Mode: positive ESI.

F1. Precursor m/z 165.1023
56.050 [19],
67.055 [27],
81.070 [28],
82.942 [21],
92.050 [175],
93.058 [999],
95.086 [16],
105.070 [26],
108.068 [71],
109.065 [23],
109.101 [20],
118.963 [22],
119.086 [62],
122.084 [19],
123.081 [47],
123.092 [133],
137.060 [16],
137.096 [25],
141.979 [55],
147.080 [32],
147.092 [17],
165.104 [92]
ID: C9H13N2O+; most likely C9H12N2O as [M+H]+. No structure assigned. Likely class: Benzene and substituted derivatives. Retention time: 3.2 min.
Peaks: 165.104 C9H13N2O+ precursor; 123.092 C7H11N2+ (loss of C2H2O); 123.081 C8H11O+ (loss of CH2N2); 93.058 C6H7N+•; 92.050 C6H6N+ (loss of C3H7NO)
Possible structures for C9H12N2O [M+H]+ (probability): N-methyl-N'-phenylacetohydrazide, CC(=O)N(C)Nc1ccccc1: 0.48; not listed: 0.52

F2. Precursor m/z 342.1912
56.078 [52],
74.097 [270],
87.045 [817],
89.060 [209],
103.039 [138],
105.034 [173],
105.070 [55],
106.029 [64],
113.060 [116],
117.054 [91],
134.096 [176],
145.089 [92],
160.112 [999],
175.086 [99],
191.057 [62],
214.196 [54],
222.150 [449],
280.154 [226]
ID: Ion formula probably C17H28NO6+. Retention time: 3.2 min.
Peaks: 280.154 C15H22NO4+ (loss of C2H6O2); 222.150 C13H20NO2+; 160.112 C11H14N+; 134.096 C9H12N+; 117.054 C5H9O3+; 113.060 C6H9O2+; 106.029 C6H4NO+; 105.070 C8H9+; 105.034 C7H5O+; 103.039 C4H7O3+; 89.060 C4H9O2+; 87.045 C4H7O2+; 74.097 C4H12N+

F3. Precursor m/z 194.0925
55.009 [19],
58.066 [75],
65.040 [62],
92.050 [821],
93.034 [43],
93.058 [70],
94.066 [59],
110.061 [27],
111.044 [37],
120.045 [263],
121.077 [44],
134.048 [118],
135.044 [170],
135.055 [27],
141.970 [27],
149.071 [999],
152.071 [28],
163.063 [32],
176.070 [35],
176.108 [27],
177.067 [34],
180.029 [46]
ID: The ion is C9H12N3O2+. Retention time: 3.2 min.
Peaks: 149.071 C8H9N2O+ (loss of CH3NO); 135.044 C8H7O2+ (loss of CH5N3); 134.048 C7H6N2O+•; 121.077 C7H9N2+ (loss of C2H3NO2); 120.045 C7H6NO+ (loss of C2H6N2O); 94.066 C6H8N+; 93.034 C6H5O+; 92.050 C6H6N+; 65.040 C5H5+; 58.066 C3H8N+

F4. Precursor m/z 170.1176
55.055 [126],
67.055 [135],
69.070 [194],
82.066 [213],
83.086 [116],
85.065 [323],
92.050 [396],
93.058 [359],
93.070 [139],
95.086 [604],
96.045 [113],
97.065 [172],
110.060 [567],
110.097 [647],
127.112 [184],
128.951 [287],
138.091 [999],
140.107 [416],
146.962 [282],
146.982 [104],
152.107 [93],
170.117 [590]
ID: The ion is C9H16NO2+. Retention time: 3.3 min.
Peaks: 170.117 C9H16NO2+ precursor; 152.107 C9H14NO+ (loss of H2O); 140.107 C8H14NO+ (loss of CH2O); 138.091 C8H12NO+ (loss of CH4O); 127.112 C8H15O+ (loss of HNCO); 110.097 C7H12N+ (loss of C2H4O2); 110.060 C6H8NO+ (loss of C3H8O); 97.065 C6H9O+ (loss of C3H7NO); 96.045 C5H6NO+ (loss of C4H10O); 95.086 C7H11+ (loss of C2H5NO2); 93.070 C7H9+ (loss of C2H7NO2); 93.058 C6H7N+•; 92.050 C6H6N+ (loss of C3H10O2); 85.065 C5H9O+ (loss of C4H7NO); 83.086 C6H11+ (loss of C3H5NO2); 82.066 C5H8N+ (loss of C4H8O2); 69.070 C5H9+; 67.055 C5H7+; 55.055 C4H7+

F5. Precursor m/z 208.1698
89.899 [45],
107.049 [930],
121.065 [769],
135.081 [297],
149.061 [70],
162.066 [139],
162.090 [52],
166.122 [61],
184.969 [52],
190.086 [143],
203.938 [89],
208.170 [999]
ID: The ion is C13H22NO+. Likely class: Benzene and substituted derivatives. Retention time: 3.3 min.
Peaks: 208.170 C13H22NO+ precursor; 166.122 C10H16NO+ (loss of C3H6); 135.081 C9H11O+ (loss of C4H11N); 121.065 C8H9O+ (loss of C5H13N); 107.049 C7H7O+

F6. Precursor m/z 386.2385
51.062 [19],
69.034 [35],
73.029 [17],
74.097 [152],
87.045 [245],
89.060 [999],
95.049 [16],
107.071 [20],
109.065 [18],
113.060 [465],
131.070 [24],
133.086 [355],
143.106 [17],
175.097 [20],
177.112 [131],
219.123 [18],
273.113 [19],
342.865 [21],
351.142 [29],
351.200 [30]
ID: C16H36NO9+; most likely C16H32O9 as [M+NH4]+. No structure assigned. Retention time: 3.3 min.
Peaks: 177.112 C8H17O4+; 133.086 C6H13O3+; 113.060 C6H9O2+; 89.060 C4H9O2+; 87.045 C4H7O2+

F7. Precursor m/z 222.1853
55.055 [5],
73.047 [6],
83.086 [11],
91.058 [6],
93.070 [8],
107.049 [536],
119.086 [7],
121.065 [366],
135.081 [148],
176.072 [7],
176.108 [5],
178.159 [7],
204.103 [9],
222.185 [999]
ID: The ion is C14H24NO+. Likely class: Benzene and substituted derivatives. Retention time: 3.3 min.
Peaks: 222.185 C14H24NO+ precursor; 135.081 C9H11O+ (loss of C5H13N); 121.065 C8H9O+; 107.049 C7H7O+

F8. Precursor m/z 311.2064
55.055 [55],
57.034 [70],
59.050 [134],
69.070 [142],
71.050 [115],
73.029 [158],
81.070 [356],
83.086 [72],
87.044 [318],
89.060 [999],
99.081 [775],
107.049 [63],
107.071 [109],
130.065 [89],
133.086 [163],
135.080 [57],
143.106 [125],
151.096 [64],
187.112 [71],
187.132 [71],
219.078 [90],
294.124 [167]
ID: C14H31O7+; most likely C14H30O7 as [M+H]+. No structure assigned. Retention time: 3.4 min.
Peaks: 151.096 C6H15O4+; 143.106 C8H15O2+; 135.080 C9H11O+; 133.086 C6H13O3+; 107.071 C4H11O3+; 107.049 C7H7O+; 99.081 C6H11O+; 89.060 C4H9O2+; 87.044 C4H7O2+; 83.086 C6H11+; 81.070 C6H9+; 73.029 C3H5O2+; 71.050 C4H7O+; 69.070 C5H9+; 59.050 C3H7O+; 57.034 C3H5O+; 55.055 C4H7+
Possible structures for C14H30O7 [M+H]+ (probability): CCC(CO)(COCCO)COCCOCCOCCO (in silico): 0.16; CCC(CO)(CO)COCCOCCOCCOCCO: 0.07; not listed: 0.77

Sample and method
Source given for the study: environmental samples
Instrument: Q Exactive HF
Preparation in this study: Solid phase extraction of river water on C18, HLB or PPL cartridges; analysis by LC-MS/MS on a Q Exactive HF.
Study design: Comparison of three solid phase extraction sorbents (C18, HLB, PPL) for extracting dissolved organic matter from river water for non-targeted LC-MS/MS. Two water types (RH2O and aH2O) were extracted with each sorbent, alongside blanks and a QC mix.
Material: river water dissolved organic matter
Extract: HLB solid phase extraction
Study: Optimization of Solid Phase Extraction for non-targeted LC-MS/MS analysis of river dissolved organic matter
Keywords: DOM, River, Non-targeted metabolomics, SPE, LC-MS/MS
Accession: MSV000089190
